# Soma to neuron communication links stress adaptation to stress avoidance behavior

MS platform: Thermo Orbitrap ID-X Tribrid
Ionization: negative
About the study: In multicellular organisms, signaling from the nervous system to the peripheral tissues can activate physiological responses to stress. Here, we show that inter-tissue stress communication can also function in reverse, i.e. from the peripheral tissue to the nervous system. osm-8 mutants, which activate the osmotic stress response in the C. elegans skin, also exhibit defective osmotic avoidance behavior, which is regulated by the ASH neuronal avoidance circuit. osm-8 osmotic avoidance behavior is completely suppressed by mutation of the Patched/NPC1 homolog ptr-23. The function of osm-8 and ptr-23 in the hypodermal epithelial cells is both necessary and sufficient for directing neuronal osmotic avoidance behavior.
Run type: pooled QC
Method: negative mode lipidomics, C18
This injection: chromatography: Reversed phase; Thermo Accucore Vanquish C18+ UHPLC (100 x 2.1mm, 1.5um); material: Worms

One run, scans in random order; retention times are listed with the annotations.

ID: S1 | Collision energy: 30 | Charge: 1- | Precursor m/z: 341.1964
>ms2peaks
59.0139 : 100 C2H3O2-, 87.0084 : 48 C3H3O3-, 255.0933 : 37
Interpretation: The ion is C18H29O6-. (p = 0.94). Observed at 63 s.

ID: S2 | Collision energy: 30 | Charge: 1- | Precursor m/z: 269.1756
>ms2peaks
59.0138 : 46 C2H3O2-, 72.9933 : 23 C2HO3- loss of C13H24O, 91.0742 : 18, 251.1679 : 31
269.1757 : 100 precursor
Interpretation: The ion is C15H25O4-. (p = 0.99). Observed at 56 s.

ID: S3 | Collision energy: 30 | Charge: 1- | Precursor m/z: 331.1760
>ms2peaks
59.0138 : 100 C2H3O2-, 87.0088 : 13 C3H3O3-, 97.0663 : 9 C6H9O-, 117.1149 : 10
145.9670 : 8, 271.1183 : 11 C13H19O6- loss of C3H8O
Interpretation: The ion is C16H27O7-. (p = 0.98). Observed at 9 s.

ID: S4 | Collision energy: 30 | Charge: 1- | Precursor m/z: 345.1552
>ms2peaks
57.0345 : 19 C3H5O-, 59.0139 : 100 C2H3O2-, 66.0478 : 18, 87.0089 : 40 C3H3O3-
87.9981 : 17, 296.0583 : 18, 345.1550 : 37 precursor
Interpretation: The ion is C16H25O8-. (p = 0.97). Observed at 31 s.

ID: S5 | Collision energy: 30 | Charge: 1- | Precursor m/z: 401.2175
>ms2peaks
59.0138 : 100 C2H3O2-, 87.0089 : 18 C3H3O3-, 89.0244 : 25 C3H5O3-, 140.1769 : 12
227.8622 : 11, 325.0237 : 12
Interpretation: The ion is C20H33O8-. (p = 0.99). Observed at 58 s.

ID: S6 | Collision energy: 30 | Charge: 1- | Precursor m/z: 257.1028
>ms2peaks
57.0346 : 55 C3H5O-, 59.0138 : 47 C2H3O2- loss of C10H14O4, 73.0294 : 28 C3H5O2- loss of C9H12O4, 87.0086 : 89 C3H3O3- loss of C9H14O3
87.0449 : 21 C4H7O2- loss of C8H10O4, 97.0657 : 34 C6H9O- loss of C6H8O5, 99.0451 : 21 C5H7O2- loss of C7H10O4, 111.0451 : 22 C6H7O2- loss of C6H10O4
113.0606 : 20 C6H9O2- loss of C6H8O4, 115.0401 : 19 C5H7O3- loss of C7H10O3, 125.0612 : 13 C7H9O2- loss of C5H8O4, 127.0397 : 19 C6H7O3- loss of C6H10O3
127.0764 : 16 C7H11O2- loss of C5H6O4, 137.0608 : 47 C8H9O2- loss of C4H8O4, 139.0763 : 30 C8H11O2- loss of C4H6O4, 151.1130 : 14 C10H15O- loss of C2H2O5
153.0920 : 61 C9H13O2- loss of C3H4O4, 155.0712 : 49 C8H11O3- loss of C4H6O3, 173.0457 : 17 C7H9O5- loss of C5H8O, 195.1030 : 27 C11H15O3- loss of CH2O3
195.1762 : 14, 197.0816 : 34 C10H13O4- loss of C2H4O2, 213.1135 : 23 C11H17O4- loss of CO2, 213.1498 : 17
215.0927 : 15 C10H15O5- loss of C2H2O, 239.0939 : 28, 239.1666 : 15, 257.1034 : 100 precursor
Interpretation: The ion is C12H17O6-. (p = 0.99). Observed at 2 s.

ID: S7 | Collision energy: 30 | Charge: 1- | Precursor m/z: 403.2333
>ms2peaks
57.0346 : 21 C3H5O-, 59.0139 : 100 C2H3O2-, 113.0605 : 27 C6H9O2-, 124.1417 : 21
195.1218 : 24, 267.0710 : 26
Interpretation: The ion is C20H35O8-. (p = 0.98). Observed at 5 s.

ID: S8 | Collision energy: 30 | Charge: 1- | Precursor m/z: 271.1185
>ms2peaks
59.0137 : 35 C2H3O2-, 87.0090 : 79 C3H3O3- loss of C10H16O3, 227.1292 : 35 C12H19O4- loss of CO2, 271.1200 : 100 precursor
Interpretation: The ion is C13H19O6-. (p = 0.99). Observed at 2 s.

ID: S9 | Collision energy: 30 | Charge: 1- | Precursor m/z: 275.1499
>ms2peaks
59.0140 : 100 C2H3O2-, 71.9396 : 45, 99.0452 : 53 C5H7O2- loss of C8H16O4, 143.0716 : 48 C7H11O3- loss of C6H12O3
275.1496 : 85 precursor
Interpretation: The ion is C13H23O6-. (p = 0.93). Observed at 8 s.

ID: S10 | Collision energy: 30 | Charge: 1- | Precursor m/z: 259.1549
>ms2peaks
59.0138 : 98 C2H3O2-, 73.0292 : 40 C3H5O2- loss of C10H18O3, 87.0089 : 100 C3H3O3- loss of C10H20O2, 143.0715 : 41 C7H11O3- loss of C6H12O2
152.1636 : 26, 177.9773 : 28, 259.1530 : 50 precursor
Interpretation: The ion is C13H23O5-. (p = 0.99). Observed at 21 s.

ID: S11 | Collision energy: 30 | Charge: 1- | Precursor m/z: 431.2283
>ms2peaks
57.0345 : 17 C3H5O-, 59.0138 : 100 C2H3O2-, 61.9883 : 17, 71.0139 : 4 C3H3O2-
73.0296 : 8 C3H5O2-, 87.0086 : 45 C3H3O3-, 87.0452 : 4 C4H7O2-, 95.0504 : 7 C6H7O-
97.0657 : 19 C6H9O-, 99.0450 : 15 C5H7O2-, 100.9339 : 9, 111.0449 : 5 C6H7O2-
111.0815 : 5 C7H11O-, 112.9851 : 13, 113.0605 : 17 C6H9O2-, 125.0610 : 5 C7H9O2-
127.0404 : 5 C6H7O3-, 127.0773 : 4 C7H11O2-, 129.0560 : 8 C6H9O3-, 139.0760 : 12 C8H11O2-
143.0712 : 27 C7H11O3-, 145.0509 : 5 C6H9O4-, 158.9757 : 6, 159.0667 : 7 C7H11O4-
169.0872 : 5 C9H13O3-, 173.0459 : 5 C7H9O5-, 185.0825 : 7 C9H13O4-, 371.2096 : 9
Interpretation: Ion formula probably C21H35O9-. (p = 0.82). Observed at 16 s.

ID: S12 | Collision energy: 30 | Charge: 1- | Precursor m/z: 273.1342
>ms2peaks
57.0346 : 19 C3H5O-, 59.0138 : 85 C2H3O2-, 71.0139 : 5 C3H3O2-, 73.0293 : 10 C3H5O2-
85.0296 : 4 C4H5O2- loss of C9H16O4, 87.0086 : 45 C3H3O3- loss of C10H18O3, 87.0450 : 11 C4H7O2- loss of C9H14O4, 89.0244 : 4 C3H5O3- loss of C10H16O3
97.0656 : 14 C6H9O- loss of C7H12O5, 99.0453 : 13 C5H7O2- loss of C8H14O4, 111.0449 : 5 C6H7O2- loss of C7H14O4, 111.0817 : 4 C7H11O- loss of C6H10O5
113.0608 : 15 C6H9O2- loss of C7H12O4, 125.0604 : 10 C7H9O2- loss of C6H12O4, 125.0973 : 12 C8H13O- loss of C5H8O5, 127.0405 : 5 C6H7O3- loss of C7H14O3
129.0560 : 6 C6H9O3- loss of C7H12O3, 139.0767 : 8 C8H11O2- loss of C5H10O4, 143.0713 : 16 C7H11O3- loss of C6H10O3, 151.0770 : 5 C9H11O2- loss of C4H10O4
157.0509 : 4 C7H9O4- loss of C6H12O2, 169.0868 : 20 C9H13O3- loss of C4H8O3, 185.0821 : 5 C9H13O4- loss of C4H8O2, 211.1345 : 6 C12H19O3- loss of CH2O3
213.0768 : 94 C10H13O5- loss of C3H8O, 231.0890 : 5, 255.1243 : 8 C13H19O5- loss of H2O, 273.1353 : 100 precursor
Interpretation: The ion is C13H21O6-. (p = 1.00). Observed at 15 s.

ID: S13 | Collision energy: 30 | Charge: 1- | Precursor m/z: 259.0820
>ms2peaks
59.0138 : 45 C2H3O2-, 87.0088 : 100 C3H3O3- loss of C8H12O4, 259.0829 : 25 precursor
Interpretation: The ion is C11H15O7-. (p = 0.99). Observed at 12 s.

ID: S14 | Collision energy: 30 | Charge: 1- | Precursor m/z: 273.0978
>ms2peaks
59.0138 : 100 C2H3O2-, 87.0088 : 45 C3H3O3- loss of C9H14O4, 169.0878 : 18 C9H13O3- loss of C3H4O4, 213.0773 : 41 C10H13O5- loss of C2H4O2
273.0997 : 26 precursor
Interpretation: The ion is C12H17O7-. (p = 0.99). Observed at 39 s.

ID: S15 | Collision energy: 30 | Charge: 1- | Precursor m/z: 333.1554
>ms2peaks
57.0348 : 41 C3H5O-, 59.0139 : 100 C2H3O2-, 79.0926 : 32, 87.0089 : 62 C3H3O3-
97.0664 : 40 C6H9O-, 113.0610 : 51 C6H9O2-, 164.9241 : 31
Interpretation: The ion is C15H25O8-. (p = 0.98). Observed at 30 s.

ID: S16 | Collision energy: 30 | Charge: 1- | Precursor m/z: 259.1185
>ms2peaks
57.0346 : 20 C3H5O-, 59.0138 : 60 C2H3O2-, 73.0293 : 17 C3H5O2- loss of C9H14O4, 85.0294 : 4 C4H5O2- loss of C8H14O4
87.0086 : 96 C3H3O3- loss of C9H16O3, 87.0452 : 6 C4H7O2- loss of C8H12O4, 89.0245 : 4 C3H5O3- loss of C9H14O3, 95.0502 : 8 C6H7O- loss of C6H12O5
97.0656 : 11 C6H9O- loss of C6H10O5, 99.0450 : 20 C5H7O2- loss of C7H12O4, 111.0814 : 15 C7H11O- loss of C5H8O5, 113.0608 : 12 C6H9O2- loss of C6H10O4
125.0611 : 5 C7H9O2- loss of C5H10O4, 127.0402 : 8 C6H7O3- loss of C6H12O3, 127.0769 : 7 C7H11O2- loss of C5H8O4, 129.0558 : 4 C6H9O3- loss of C6H10O3
143.0713 : 24 C7H11O3- loss of C5H8O3, 153.0923 : 9 C9H13O2- loss of C3H6O4, 199.0980 : 5 C10H15O4- loss of C2H4O2, 215.0927 : 8 C10H15O5- loss of C2H4O
259.1193 : 100 precursor
Interpretation: The ion is C12H19O6-. (p = 1.00). Observed at 13 s.

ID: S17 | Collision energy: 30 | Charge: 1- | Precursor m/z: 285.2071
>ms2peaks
57.0345 : 11 C3H5O-, 59.0139 : 100 C2H3O2-, 79.1077 : 12, 225.1136 : 15
285.2078 : 99 precursor
Interpretation: The ion is C16H29O4-. (p = 0.91). Observed at 59 s.
